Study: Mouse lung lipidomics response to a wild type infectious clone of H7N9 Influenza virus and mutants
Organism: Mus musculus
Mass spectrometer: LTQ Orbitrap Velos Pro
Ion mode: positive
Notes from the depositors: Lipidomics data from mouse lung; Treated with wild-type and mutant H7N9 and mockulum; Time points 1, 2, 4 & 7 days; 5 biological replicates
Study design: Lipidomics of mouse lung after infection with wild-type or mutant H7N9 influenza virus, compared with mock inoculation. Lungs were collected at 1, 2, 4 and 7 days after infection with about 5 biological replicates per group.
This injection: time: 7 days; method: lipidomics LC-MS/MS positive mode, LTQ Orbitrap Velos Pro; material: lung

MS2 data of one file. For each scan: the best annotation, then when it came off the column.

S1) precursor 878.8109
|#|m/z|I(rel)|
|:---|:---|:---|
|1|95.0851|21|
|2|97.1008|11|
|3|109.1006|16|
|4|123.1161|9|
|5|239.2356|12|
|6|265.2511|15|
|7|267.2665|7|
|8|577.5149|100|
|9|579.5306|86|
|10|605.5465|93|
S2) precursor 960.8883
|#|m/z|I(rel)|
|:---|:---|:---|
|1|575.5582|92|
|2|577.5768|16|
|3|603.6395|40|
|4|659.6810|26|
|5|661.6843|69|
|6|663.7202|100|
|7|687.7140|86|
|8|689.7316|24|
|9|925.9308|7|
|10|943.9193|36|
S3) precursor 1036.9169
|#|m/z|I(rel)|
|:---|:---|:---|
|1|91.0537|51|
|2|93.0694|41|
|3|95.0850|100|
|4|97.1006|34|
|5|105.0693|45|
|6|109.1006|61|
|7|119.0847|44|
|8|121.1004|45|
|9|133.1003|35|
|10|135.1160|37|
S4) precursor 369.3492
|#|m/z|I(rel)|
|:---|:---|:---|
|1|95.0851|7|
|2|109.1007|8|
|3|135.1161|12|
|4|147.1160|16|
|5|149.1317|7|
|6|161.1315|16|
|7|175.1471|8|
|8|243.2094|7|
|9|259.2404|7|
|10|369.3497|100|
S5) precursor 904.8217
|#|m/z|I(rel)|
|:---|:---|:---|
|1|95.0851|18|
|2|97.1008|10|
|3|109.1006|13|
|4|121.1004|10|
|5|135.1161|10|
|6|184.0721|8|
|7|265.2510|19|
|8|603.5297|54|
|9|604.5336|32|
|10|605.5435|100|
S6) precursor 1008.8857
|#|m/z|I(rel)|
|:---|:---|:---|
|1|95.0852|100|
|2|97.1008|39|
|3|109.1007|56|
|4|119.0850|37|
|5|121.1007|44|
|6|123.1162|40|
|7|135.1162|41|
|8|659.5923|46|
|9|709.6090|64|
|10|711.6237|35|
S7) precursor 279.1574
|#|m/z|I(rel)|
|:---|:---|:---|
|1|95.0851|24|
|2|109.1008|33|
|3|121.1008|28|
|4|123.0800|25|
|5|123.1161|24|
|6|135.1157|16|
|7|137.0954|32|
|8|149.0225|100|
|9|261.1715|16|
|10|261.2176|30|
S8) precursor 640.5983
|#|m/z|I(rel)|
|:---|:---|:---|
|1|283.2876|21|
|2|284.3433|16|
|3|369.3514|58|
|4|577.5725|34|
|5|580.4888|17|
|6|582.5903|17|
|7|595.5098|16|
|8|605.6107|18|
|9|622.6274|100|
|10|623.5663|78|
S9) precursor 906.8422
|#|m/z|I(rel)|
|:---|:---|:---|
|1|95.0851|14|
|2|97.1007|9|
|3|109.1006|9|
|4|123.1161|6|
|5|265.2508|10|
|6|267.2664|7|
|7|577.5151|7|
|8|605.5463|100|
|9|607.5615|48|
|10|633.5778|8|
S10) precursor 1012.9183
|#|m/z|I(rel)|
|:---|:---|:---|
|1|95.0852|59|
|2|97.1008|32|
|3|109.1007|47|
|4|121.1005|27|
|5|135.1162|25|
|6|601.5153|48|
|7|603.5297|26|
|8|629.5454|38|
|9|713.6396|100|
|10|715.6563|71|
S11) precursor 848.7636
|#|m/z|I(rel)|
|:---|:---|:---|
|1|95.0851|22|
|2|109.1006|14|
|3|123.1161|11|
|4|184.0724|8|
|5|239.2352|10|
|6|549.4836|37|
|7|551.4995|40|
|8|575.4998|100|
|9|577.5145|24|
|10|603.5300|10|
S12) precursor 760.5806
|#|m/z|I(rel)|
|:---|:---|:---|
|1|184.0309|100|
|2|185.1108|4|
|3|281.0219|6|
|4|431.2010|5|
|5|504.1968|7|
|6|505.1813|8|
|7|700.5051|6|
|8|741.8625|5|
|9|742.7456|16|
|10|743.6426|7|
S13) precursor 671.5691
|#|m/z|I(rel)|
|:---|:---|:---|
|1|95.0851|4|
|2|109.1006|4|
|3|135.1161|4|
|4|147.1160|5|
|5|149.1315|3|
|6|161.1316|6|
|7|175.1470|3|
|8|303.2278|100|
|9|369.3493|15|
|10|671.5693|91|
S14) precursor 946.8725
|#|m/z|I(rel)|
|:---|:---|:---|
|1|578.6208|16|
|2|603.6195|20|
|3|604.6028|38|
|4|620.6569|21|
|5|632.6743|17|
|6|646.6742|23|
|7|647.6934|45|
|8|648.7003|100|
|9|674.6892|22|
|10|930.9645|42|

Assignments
S1 (878.8109): Level 3: TG 52:1 | C55H104O6 | [M+NH4]+. Only the total of carbons and double bonds is known. Retention 71.5 min.
Fragment ions: 95.0851: C7H11+; 97.1008: C7H13+; 109.1006: C8H13+; 123.1161: C9H15+; 239.2356: C16H31O+; 265.2511: C18H33O+; 267.2665: C18H35O+; 577.5149: C37H69O4+; 579.5306: C37H71O4+; 605.5465: C39H73O4+
S2 (960.8883): The ion is C61H118NO6+. Class: Glycerolipids. Retention 73.1 min.
Fragment ions: 603.6395: C42H83O+; 661.6843: C45H89O2+
S3 (1036.9169): Best ion formula, uncertain: C67H122NO6+. Retention 72.5 min.
Fragment ions: 91.0537: C7H7+; 93.0694: C7H9+; 95.0850: C7H11+; 97.1006: C7H13+; 105.0693: C8H9+; 109.1006: C8H13+; 119.0847: C9H11+; 121.1004: C9H13+; 133.1003: C10H13+; 135.1160: C10H15+
S4 (369.3492): The ion is C27H45+. Class: Steroids and steroid derivatives. (p = 1.00). Retention 71.9 min.
Fragment ions: 95.0851: C7H11+; 109.1007: C8H13+; 135.1161: C10H15+; 147.1160: C11H15+; 149.1317: C11H17+; 161.1315: C12H17+; 175.1471: C13H19+; 243.2094: C18H27+; 259.2404: C19H31+; 369.3497: precursor
S5 (904.8217): Lipid: TG 54:2 (C57H106O6, [M+NH4]+). Only the total of carbons and double bonds is known. Retention 73.5 min.
Fragment ions: 95.0851: C7H11+; 97.1008: C7H13+; 109.1006: C8H13+; 121.1004: C9H13+; 135.1161: C10H15+; 265.2510: C18H33O+; 603.5297: C39H71O4+
S6 (1008.8857): triacylglycerol; TG 62:6; C65H114O6; [M+NH4]+. Retention 71.8 min.
Fragment ions: 95.0852: C7H11+; 97.1008: C7H13+; 109.1007: C8H13+; 119.0850: C9H11+; 121.1007: C9H13+; 123.1162: C9H15+; 135.1162: C10H15+; 659.5923: C43H79O4+; 709.6090: C47H81O4+; 711.6237: C47H83O4+
S7 (279.1574): Ion C16H23O4+, likely [M+H]+ of C16H22O4; structure open. Class: Benzene and substituted derivatives. Retention 75.5 min.
Fragment ions: 95.0851: C7H11+; 109.1008: C8H13+; 121.1008: C9H13+; 123.0800: C8H11O+; 123.1161: C9H15+; 135.1157: C10H15+; 137.0954: C9H13O+; 149.0225: C8H5O3+
Candidates for C16H22O4 [M+H]+, with the chance of each: 0.28 Dibutyl phthalate, CCCCOC(=O)c1ccccc1C(=O)OCCCC; 0.08 Diisobutyl phthalate, CC(C)COC(=O)c1ccccc1C(=O)OCC(C)C; 0.06 MEHP, CCCCC(CC)COC(=O)c1ccccc1C(=O)O; 0.04 Octyl hydrogen phthalate, CCCCCCCCOC(=O)c1ccccc1C(=O)O; 0.54 none of these
S8 (640.5983): [M+NH4]+ of CE 16:1, C43H74O2 (rule-based lipid annotation). Retention 71.9 min.
Fragment ions: 369.3514: C27H45+
S9 (906.8422): Lipid: TG 54:1 (C57H108O6, [M+NH4]+). Sum composition; the individual chains are not resolved. Retention 72.3 min.
Fragment ions: 95.0851: C7H11+; 97.1007: C7H13+; 109.1006: C8H13+; 123.1161: C9H15+; 265.2508: C18H33O+; 267.2664: C18H35O+; 577.5151: C37H69O4+; 605.5463: C39H73O4+; 607.5615: C39H75O4+; 633.5778: C41H77O4+
S10 (1012.9183): triacylglycerol; TG 62:4; C65H118O6; [M+NH4]+. Retention 72.8 min.
Fragment ions: 95.0852: C7H11+; 97.1008: C7H13+; 109.1007: C8H13+; 121.1005: C9H13+; 135.1162: C10H15+; 601.5153: C39H69O4+; 603.5297: C39H71O4+; 629.5454: C41H73O4+; 713.6396: C47H85O4+; 715.6563: C47H87O4+
S11 (848.7636): Level 3: TG 50:2 | C53H98O6 | [M+NH4]+. Retention 72.9 min.
Fragment ions: 95.0851: C7H11+; 109.1006: C8H13+; 123.1161: C9H15+; 239.2352: C16H31O+; 549.4836: C35H65O4+; 551.4995: C35H67O4+; 575.4998: C37H67O4+; 577.5145: C37H69O4+; 603.5300: C39H71O4+
S12 (760.5806): The ion is C42H83NO8P+. (p = 0.97). Retention 80.3 min.
S13 (671.5691): Tentative: CE 18:2 (C45H76O2, [M+Na]+). Double-bond position and branching are not determined. Belongs to cholesteryl ester. Retention 71.9 min.
Fragment ions: 161.1316: C12H17+; 303.2278: C18H32NaO2+; 369.3493: C27H45+; 671.5693: precursor
S14 (946.8725): The ion is C60H116NO6+. (p = 0.94). Retention 72.5 min.
Fragment ions: 578.6208: C39H80NO+; 648.7003: C44H90NO+
